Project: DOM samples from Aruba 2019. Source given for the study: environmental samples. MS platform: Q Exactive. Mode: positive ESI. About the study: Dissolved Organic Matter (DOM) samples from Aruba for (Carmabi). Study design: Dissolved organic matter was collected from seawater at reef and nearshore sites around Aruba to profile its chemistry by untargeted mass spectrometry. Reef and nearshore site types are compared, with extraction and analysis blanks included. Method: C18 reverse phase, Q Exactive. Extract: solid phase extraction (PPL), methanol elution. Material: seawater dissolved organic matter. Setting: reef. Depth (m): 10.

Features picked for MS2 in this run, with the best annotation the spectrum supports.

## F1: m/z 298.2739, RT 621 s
81.0705 (79, C6H9+), 83.0861 (90, C6H11+), 85.0654 (30, C5H9O+), 95.0860 (93, C7H11+), 97.1016 (100, C7H13+), 109.1015 (74, C8H13+), 111.1171 (53, C8H15+), 121.1014 (28, C9H13+), 123.1170 (42, C9H15+), 149.1325 (28, C11H17+), 245.2264 (34, C18H29+ loss of 2 H2O + NH3), 263.2370 (60, C18H31O+ loss of H2O + NH3), 281.2473 (30, C18H33O2+ loss of NH3), 298.2751 (49, precursor)
Assignment: Composition C18H36NO2+; not identified further. Confidence 1.00.

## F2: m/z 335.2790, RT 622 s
81.0705 (15, C6H9+), 85.1018 (21, C6H13+), 89.0603 (100), 93.0705 (14, C7H9+), 95.0859 (19, C7H11+), 107.0861 (16, C8H11+), 109.0652 (10, C7H9O+), 109.1016 (21, C8H13+), 121.1015 (13, C9H13+), 123.0808 (12, C8H11O+), 133.0860 (41), 195.1228 (22, C8H19O5+), 219.1383 (12), 233.1543 (12)
Assignment: Likely formula C18H38O5 ([M+H]+, ion C18H39O5+). Confidence 0.94.
Candidates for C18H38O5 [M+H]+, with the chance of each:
- 0.17 2-[2-[2-(2-decoxyethoxy)ethoxy]ethoxy]ethanol, CCCCCCCCCCOCCOCCOCCOCCO
- 0.83 not listed

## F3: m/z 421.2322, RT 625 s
141.0886 (2, C6H14NaO2+), 146.9818 (36, C2H5NaO4P+), 203.0444 (6, C6H13NaO4P+), 221.0549 (12, C6H15NaO5P+), 321.1437 (31, C12H27NaO6P+), 421.2326 (100, precursor)
Assignment: Likely formula C18H39O7P ([M+Na]+, ion C18H39NaO7P+). Likely class: Organic phosphoric acids and derivatives. Confidence 1.00.
Candidates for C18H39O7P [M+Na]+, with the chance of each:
- 0.17 Tri(butoxyethyl)phosphate, CCCCOCCOP(=O)(OCCOCCCC)OCCOCCCC
- 0.83 not listed

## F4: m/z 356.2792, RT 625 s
89.0602 (22), 93.0704 (7, C7H9+), 95.0496 (3), 121.0650 (58, C8H9O+), 133.0860 (16), 139.0754 (7, C8H11O2+), 147.0806 (3), 165.0910 (47, C10H13O2+), 203.0468 (8), 209.1173 (4), 227.1277 (100, C12H19O4+), 259.1093 (9), 320.2559 (41)
Assignment: Composition C20H38NO4+; not identified further. Confidence 1.00.

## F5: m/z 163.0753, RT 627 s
95.0498 (4, C6H7O+ loss of C4H4O), 105.0339 (100, C7H5O+ loss of C3H6O), 163.0755 (22, precursor)
Assignment: Composition C10H11O2+; not identified further. Confidence 1.00.

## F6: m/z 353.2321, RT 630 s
111.0444 (3), 153.0547 (6, C8H9O3+), 181.0495 (5, C9H9O4+), 191.1067 (5, C12H15O2+), 209.1172 (81, C12H17O3+), 237.1121 (100, C13H17O4+), 255.1226 (11, C13H19O5+ loss of C7H14), 293.1746 (14, C17H25O4+ loss of C3H8O), 297.1696 (8, C16H25O5+ loss of C4H8), 311.1852 (3)
Assignment: Tentative composition C20H33O5+. Confidence 0.83.

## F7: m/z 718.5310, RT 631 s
85.1018 (21, C6H13+), 87.0446 (13, C4H7O2+), 89.0603 (100, C4H9O2+), 97.1018 (3), 117.0913 (9, C6H13O2+), 131.0705 (4), 133.0861 (60, C6H13O3+), 177.1122 (14, C8H17O4+), 243.2323 (4, C15H31O2+)
Assignment: Likely formula C35H72O13 ([M+NH4]+, ion C35H76NO13+). Likely class: Organooxygen compounds. Confidence 0.97.
Candidates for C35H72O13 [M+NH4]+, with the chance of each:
- 0.48 CCCCCCCCCCCOCCOCCOCCOCCOCCOCCOCCOCCOCCOCCOCCOCCO
- 0.52 not listed

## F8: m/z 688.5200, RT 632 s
85.1018 (4, C6H13+), 87.0446 (12, C4H7O2+), 89.0603 (100, C4H9O2+), 103.0394 (12), 131.0704 (4, C6H11O3+), 133.0860 (70, C6H13O3+), 177.1122 (19, C8H17O4+), 503.3062 (11, C22H47O12+)
Assignment: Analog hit: Polidocanol | CCCCCCCCCCCCOCCOCCOCCOCCOCCOCCOCCOCCOCCO | [M+NH4]+ | delta +88.0524 | +C4H8O2. Formula C34H70O12, [M+NH4]+. The scaffold is a hypothesis.

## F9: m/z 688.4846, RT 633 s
85.1018 (12, C6H13+), 87.0447 (14, C4H7O2+), 89.0603 (100, C4H9O2+), 103.0393 (16, C4H7O3+), 117.0915 (3), 131.0705 (4, C6H11O3+), 133.0861 (66, C6H13O3+), 177.1118 (15, C8H17O4+), 221.1395 (3), 357.1469 (5), 503.3051 (5)
Assignment: Likely formula C33H66O13 ([M+NH4]+, ion C33H70NO13+). Confidence 0.95.
Candidates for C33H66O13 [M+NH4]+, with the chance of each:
- 0.08 CCCCCCCCCCOCCOCCOCCOCCOCCOCCOCCOCCOCCOCCOCC(=O)OC
- 0.05 CCCCCCCOCCOCCOCCOCCOCCOCCOCCOCCOCCOCCOCC(=O)OC(C)(C)C
- 0.87 not listed

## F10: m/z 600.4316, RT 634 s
87.0446 (6, C4H7O2+), 89.0602 (100, C4H9O2+), 103.0394 (5, C4H7O3+), 133.0860 (79, C6H13O3+), 177.1121 (22, C8H17O4+), 221.1382 (4, C10H21O5+), 327.2012 (3), 371.2275 (3), 415.2536 (28, C18H39O10+)
Assignment: Likely formula C29H58O11 ([M+NH4]+, ion C29H62NO11+). Confidence 0.97.
Candidates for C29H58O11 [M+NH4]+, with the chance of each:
- 0.15 CCCCCCCCCCCOCCOCCOCCOCCOCCOCCOCCOCCOCC(=O)O (in silico)
- 0.04 CCCCCCCCCCC(=O)OCCOCCOCCOCCOCCOCCOCCOCCOCCO (in silico)
- 0.81 not listed

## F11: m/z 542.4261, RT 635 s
85.1017 (19, C6H13+), 87.0446 (5, C4H7O2+), 89.0602 (100, C4H9O2+), 97.1017 (4, C7H13+), 117.0912 (6, C6H13O2+), 133.0860 (55, C6H13O3+), 177.1122 (17, C8H17O4+), 221.1382 (3, C10H21O5+), 243.2317 (7, C15H31O2+), 287.2579 (4), 371.2272 (6, C16H35O9+), 525.3996 (8, C27H57O9+ loss of NH3)
Assignment: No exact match. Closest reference: Polidocanol, CCCCCCCCCCCCOCCOCCOCCOCCOCCOCCOCCOCCOCCO ([M+NH4]+ 600.4681), shifted by -58.0419 (-C3H6O). That gives C27H56O9 ([M+NH4]+). The link is tentative.

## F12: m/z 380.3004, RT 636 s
85.1017 (4, C6H13+), 87.0446 (5, C4H7O2+), 89.0602 (76, C4H9O2+), 103.0393 (7, C4H7O3+), 107.0706 (7, C4H11O3+), 133.0859 (44, C6H13O3+), 147.1014 (3), 151.0964 (8, C6H15O4+), 163.0963 (6, C7H15O4+), 177.1121 (8, C8H17O4+), 195.1226 (100, C8H19O5+)
Assignment: Likely formula C19H38O6 ([M+NH4]+, ion C19H42NO6+). Confidence 0.96.
Candidates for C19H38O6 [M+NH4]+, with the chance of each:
- 0.11 2-[2-[2-(2-undecoxyethoxy)ethoxy]ethoxy]acetic acid, CCCCCCCCCCCOCCOCCOCCOCC(=O)O
- 0.89 not listed

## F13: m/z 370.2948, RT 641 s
85.1016 (26, C6H13+), 89.0601 (34), 91.0546 (3), 93.0702 (14, C7H9+), 95.0495 (6, C6H7O+), 121.0649 (100, C8H9O+), 133.0859 (22), 139.0752 (10, C8H11O2+), 147.0803 (5, C10H11O+), 165.0908 (67, C10H13O2+), 209.1170 (5), 227.1274 (99, C12H19O4+)
Assignment: Likely formula C21H36O4 ([M+NH4]+, ion C21H40NO4+). Likely class: Phenol ethers. Confidence 0.99.
Candidates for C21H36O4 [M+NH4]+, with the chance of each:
- 0.29 CCCCCCC(C)(C)c1ccc(OCCOCCOCCO)cc1
- 0.71 not listed

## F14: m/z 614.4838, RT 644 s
85.1018 (4), 89.0602 (16, C4H9O2+), 97.1018 (3), 101.0965 (8, C6H13O+), 115.0756 (7, C6H11O2+), 115.1120 (42, C7H15O+), 117.0912 (32, C6H13O2+), 133.0861 (10, C6H13O3+), 173.1537 (100, C10H21O2+), 175.1332 (8, C9H19O3+), 231.1955 (8, C13H27O3+), 233.1751 (4)
Assignment: Likely formula C31H64O10 ([M+NH4]+, ion C31H68NO10+). Likely class: Organooxygen compounds. Confidence 0.97.
Candidates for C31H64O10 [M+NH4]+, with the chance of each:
- 0.43 CCCCOCC(C)OCC(C)OCC(C)OCC(C)OCC(C)OCC(C)OCC(C)OCC(C)OCC(C)O
- 0.14 CCCCOC(C)COC(C)COC(C)COC(C)COC(C)COC(C)COC(C)COC(C)COC(C)CO
- 0.43 not listed

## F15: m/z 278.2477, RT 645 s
81.0705 (100, C6H9+), 93.0704 (30, C7H9+), 95.0860 (98, C7H11+), 107.0860 (31, C8H11+), 109.1015 (55, C8H13+), 121.1014 (36, C9H13+), 123.1171 (29, C9H15+), 135.1168 (34, C10H15+), 149.1326 (22, C11H17+), 163.1481 (25, C12H19+), 173.1325 (22), 243.2106 (44, C18H27+ loss of H2O + NH3), 261.2213 (72, C18H29O+ loss of NH3), 278.2479 (38, precursor)
Assignment: Composition C18H32NO+; not identified further. Confidence 0.96.

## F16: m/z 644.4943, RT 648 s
85.1018 (16, C6H13+), 87.0447 (8, C4H7O2+), 89.0603 (100, C4H9O2+), 97.1017 (4, C7H13+), 105.0703 (3), 117.0913 (10, C6H13O2+), 133.0860 (58, C6H13O3+), 177.1123 (15, C8H17O4+), 257.2474 (7, C16H33O2+), 301.2734 (4, C18H37O3+), 627.4688 (4, C32H67O11+ loss of NH3)
Assignment: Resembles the [M+NH4]+ spectrum of Polidocanol (CCCCCCCCCCCCOCCOCCOCCOCCOCCOCCOCCOCCOCCO, m/z 600.4681); the precursor differs by +C2H4O. So [M+NH4]+ of C32H66O11. The formula is firmer than the structure.

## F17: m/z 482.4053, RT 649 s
85.1018 (26, C6H13+), 89.0603 (100), 97.1017 (3), 111.1171 (4), 117.0912 (3), 133.0861 (67), 177.1123 (20), 195.1227 (3), 239.1494 (4, C10H23O6+), 271.2631 (4), 283.1753 (32, C12H27O7+), 465.3790 (29, C25H53O7+ loss of NH3)
Assignment: Likely formula C25H52O7 ([M+NH4]+, ion C25H56NO7+). Likely class: Organooxygen compounds. Confidence 0.99.
Candidates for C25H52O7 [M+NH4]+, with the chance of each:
- 0.30 CCCCCCCCCCCCCOCCOCCOCCOCCOCCOCCO
- 0.09 CC(C)CCCCCCCCCCOCCOCCOCCOCCOCCOCCO
- 0.61 not listed

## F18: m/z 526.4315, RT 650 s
85.1018 (24, C6H13+), 87.0448 (5, C4H7O2+), 89.0603 (100), 111.1173 (4), 117.0550 (3), 117.0915 (4), 133.0861 (68), 177.1122 (18), 221.1388 (4), 239.1490 (3), 315.2897 (5), 327.2015 (19, C14H31O8+), 509.4057 (17, C27H57O8+ loss of NH3)
Assignment: Likely formula C27H56O8 ([M+NH4]+, ion C27H60NO8+). Likely class: Organooxygen compounds. Confidence 0.97.
Candidates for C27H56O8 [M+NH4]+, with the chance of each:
- 0.19 CCCCCCCCCCCCCOCCOCCOCCOCCOCCOCCOCCO
- 0.10 CCCCCCCCCCCC(C)OCCOCCOCCOCCOCCOCCOCCO (in silico)
- 0.71 not listed

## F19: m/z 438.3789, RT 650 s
85.1017 (32, C6H13+), 89.0603 (100), 97.1017 (4), 111.1173 (3), 133.0861 (75), 149.0235 (3), 151.0966 (6, C6H15O4+), 177.1122 (13), 195.1227 (6, C8H19O5+), 239.1489 (50, C10H23O6+), 421.3525 (39, C23H49O6+ loss of NH3)
Assignment: Likely formula C23H48O6 ([M+NH4]+, ion C23H52NO6+). Likely class: Organooxygen compounds. Confidence 0.99.
Candidates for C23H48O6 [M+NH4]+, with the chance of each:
- 0.30 2-[2-[2-[2-(2-tridecoxyethoxy)ethoxy]ethoxy]ethoxy]ethanol, CCCCCCCCCCCCCOCCOCCOCCOCCOCCO
- 0.70 not listed

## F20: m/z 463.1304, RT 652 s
91.0579 (16, C4H11S+), 149.0448 (11), 167.0554 (17), 223.0636 (62), 225.0429 (56), 227.0222 (14), 268.9783 (5), 281.0509 (14, C16H11NO2S+•), 283.0304 (11, C15H9NO3S+•), 285.0096 (13), 297.0825 (6, C20H10FN2+), 299.0617 (100, C16H13NO3S+•), 355.0699 (19, C19H10F3N2O2+), 359.0282 (5)
Assignment: C23H25F3N2O5S, [M+H-2H2O]+, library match (level 2). SMILES CC1CN(c2ccc(OC(F)(F)F)cc2)CC(C)N1S(=O)(=O)c1cccc2c1CC(C(=O)O)C2

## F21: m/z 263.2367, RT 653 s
81.0705 (68, C6H9+), 93.0704 (15, C7H9+), 95.0860 (72, C7H11+), 107.0859 (13, C8H11+), 109.1015 (45, C8H13+), 121.1014 (15, C9H13+), 123.1171 (23, C9H15+), 133.1013 (14, C10H13+), 135.1170 (11, C10H15+), 137.1326 (12, C10H17+), 147.1168 (12, C11H15+), 161.1325 (13, C12H17+), 245.2264 (37, C18H29+ loss of H2O), 263.2369 (100, precursor)
Assignment: Composition C18H31O+; not identified further. Confidence 1.00.

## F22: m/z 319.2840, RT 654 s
81.0705 (4), 85.1018 (18, C6H13+), 89.0603 (100), 95.0861 (5), 107.0707 (6, C4H11O3+), 109.1014 (4), 133.0860 (20), 151.0966 (28, C6H15O4+)
Assignment: Formula C18H38O4, ion [M+H]+. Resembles Triethylene Glycol Monododecyl Ether (CCCCCCCCCCCCOCCOCCOCCO) but not peak for peak; possibly an isomer. Chain, branch and double-bond positions are not determined.

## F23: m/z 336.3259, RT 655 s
81.0705 (100, C6H9+), 83.0861 (55, C6H11+), 89.0602 (48), 95.0860 (97, C7H11+), 97.1016 (52, C7H13+), 109.1016 (71, C8H13+), 121.1015 (42, C9H13+), 123.1171 (35, C9H15+), 133.1012 (28, C10H13+), 135.1170 (31, C10H15+), 151.0968 (34), 301.2888 (43, C22H37+ loss of H2O + NH3), 319.3004 (77, C22H39O+ loss of NH3), 336.3269 (29, precursor)
Assignment: Likely formula C22H41NO ([M+H]+, ion C22H42NO+). Confidence 0.94.

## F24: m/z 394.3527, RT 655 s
83.0861 (3), 85.1017 (24, C6H13+), 89.0602 (100), 107.0707 (7, C4H11O3+), 117.0549 (11, C5H9O3+), 133.0860 (50), 149.0230 (3), 151.0966 (8, C6H15O4+), 177.1121 (11), 195.1227 (81, C8H19O5+), 223.1172 (4), 349.2946 (18, C19H41O5+ loss of C2H7N), 377.3264 (17, C21H45O5+ loss of NH3), 394.3481 (12)
Assignment: Likely formula C21H44O5 ([M+NH4]+, ion C21H48NO5+). Likely class: Organooxygen compounds. Confidence 0.94.
Candidates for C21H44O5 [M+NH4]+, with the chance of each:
- 0.13 2-[2-[2-(2-tridecoxyethoxy)ethoxy]ethoxy]ethanol, CCCCCCCCCCCCCOCCOCCOCCOCCO
- 0.06 2-[2-[2-(2-tridecan-7-yloxyethoxy)ethoxy]ethoxy]ethanol, CCCCCCC(CCCCCC)OCCOCCOCCOCCO
- 0.04 CCCCCCCCCCCC(C)OCCOCCOCCOCCO (in silico)
- 0.77 not listed

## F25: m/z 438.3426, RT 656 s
85.1017 (18, C6H13+), 89.0603 (57, C4H9O2+), 103.0757 (6, C5H11O2+), 117.0549 (100, C5H9O3+), 133.0861 (38, C6H13O3+), 161.0809 (8, C7H13O4+), 177.1123 (5, C8H17O4+), 239.1489 (22, C10H23O6+), 267.1437 (9, C11H23O7+), 421.3557 (8)
Assignment: Likely formula C22H44O7 ([M+NH4]+, ion C22H48NO7+). Confidence 0.98.
Candidates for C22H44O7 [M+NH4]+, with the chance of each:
- 0.17 CCCCCCCCCCCOCCOCCOCCOCCOCC(=O)OC (in silico)
- 0.83 not listed

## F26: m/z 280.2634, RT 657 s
81.0705 (90, C6H9+), 83.0861 (47, C6H11+), 95.0860 (100, C7H11+), 97.1016 (38, C7H13+), 109.1015 (69, C8H13+), 121.1013 (30, C9H13+), 123.1170 (35, C9H15+), 133.1012 (34, C10H13+), 135.1169 (25, C10H15+), 147.1168 (27, C11H15+), 161.1325 (25), 245.2262 (75, C18H29+ loss of H2O + NH3), 263.2368 (84, C18H31O+ loss of NH3), 280.2634 (60, precursor)
Assignment: Composition C18H34NO+; not identified further. Likely class: Fatty Acyls. Confidence 0.99.

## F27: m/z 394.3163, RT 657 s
85.1017 (16, C6H13+), 87.0446 (4, C4H7O2+), 89.0602 (51, C4H9O2+), 117.0549 (100, C5H9O3+), 133.0861 (20, C6H13O3+), 149.0234 (13), 151.0965 (4), 161.0810 (3), 163.0963 (5, C7H15O4+), 177.1121 (5, C8H17O4+), 195.1228 (30, C8H19O5+), 223.1176 (16, C9H19O6+), 377.3272 (15)
Assignment: Likely formula C20H40O6 ([M+NH4]+, ion C20H44NO6+). Likely class: Carboxylic acids and derivatives. Confidence 0.99.
Candidates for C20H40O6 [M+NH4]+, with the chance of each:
- 0.12 CCCCCCCCCCCOCCOCCOCCOCC(=O)OC (in silico)
- 0.88 not listed

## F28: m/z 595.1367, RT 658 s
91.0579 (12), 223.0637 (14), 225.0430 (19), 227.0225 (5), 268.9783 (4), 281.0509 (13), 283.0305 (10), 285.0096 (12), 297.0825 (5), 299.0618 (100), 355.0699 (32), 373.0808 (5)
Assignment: Not annotated.

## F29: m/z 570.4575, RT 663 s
85.1018 (16, C6H13+), 87.0448 (5, C4H7O2+), 89.0602 (100, C4H9O2+), 91.0577 (3), 97.1017 (3, C7H13+), 117.0913 (5, C6H13O2+), 133.0860 (56, C6H13O3+), 177.1122 (12, C8H17O4+), 221.1384 (3, C10H21O5+), 271.2630 (4, C17H35O2+), 371.2269 (5, C16H35O9+), 553.4304 (9, C29H61O9+ loss of NH3)
Assignment: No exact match. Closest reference: Polidocanol, CCCCCCCCCCCCOCCOCCOCCOCCOCCOCCOCCOCCOCCO ([M+NH4]+ 600.4681), shifted by -30.0106 (-CH2O). So [M+NH4]+ of C29H60O9. The scaffold is a hypothesis.

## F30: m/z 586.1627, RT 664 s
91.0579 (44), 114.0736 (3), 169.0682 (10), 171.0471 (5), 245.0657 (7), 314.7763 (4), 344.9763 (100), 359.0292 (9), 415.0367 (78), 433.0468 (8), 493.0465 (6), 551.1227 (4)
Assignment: No confident match or formula.

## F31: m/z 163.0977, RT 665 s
81.0453 (29, C4H5N2+ loss of C4H6N2), 82.0531 (37), 95.0608 (13, C5H7N2+ loss of C3H4N2), 97.0765 (19, C5H9N2+ loss of C3H2N2), 98.0716 (3), 121.0763 (5, C7H9N2+ loss of CH2N2), 122.0715 (100, C6H8N3+ loss of C2H3N), 123.0793 (36, C6H9N3+•), 136.0869 (43, C7H10N3+ loss of HCN), 140.0818 (17), 163.0978 (91, precursor)
Assignment: Composition C8H11N4+; not identified further. Confidence 1.00.

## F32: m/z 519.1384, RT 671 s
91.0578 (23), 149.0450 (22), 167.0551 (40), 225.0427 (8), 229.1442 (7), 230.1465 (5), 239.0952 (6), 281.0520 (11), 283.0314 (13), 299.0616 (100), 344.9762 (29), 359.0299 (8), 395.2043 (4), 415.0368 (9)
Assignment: No confident match or formula.

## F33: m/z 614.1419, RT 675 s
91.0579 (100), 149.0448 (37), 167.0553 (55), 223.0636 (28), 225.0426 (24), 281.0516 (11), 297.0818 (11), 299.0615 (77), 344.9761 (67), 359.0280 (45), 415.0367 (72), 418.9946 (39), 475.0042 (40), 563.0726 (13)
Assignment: Unassigned.
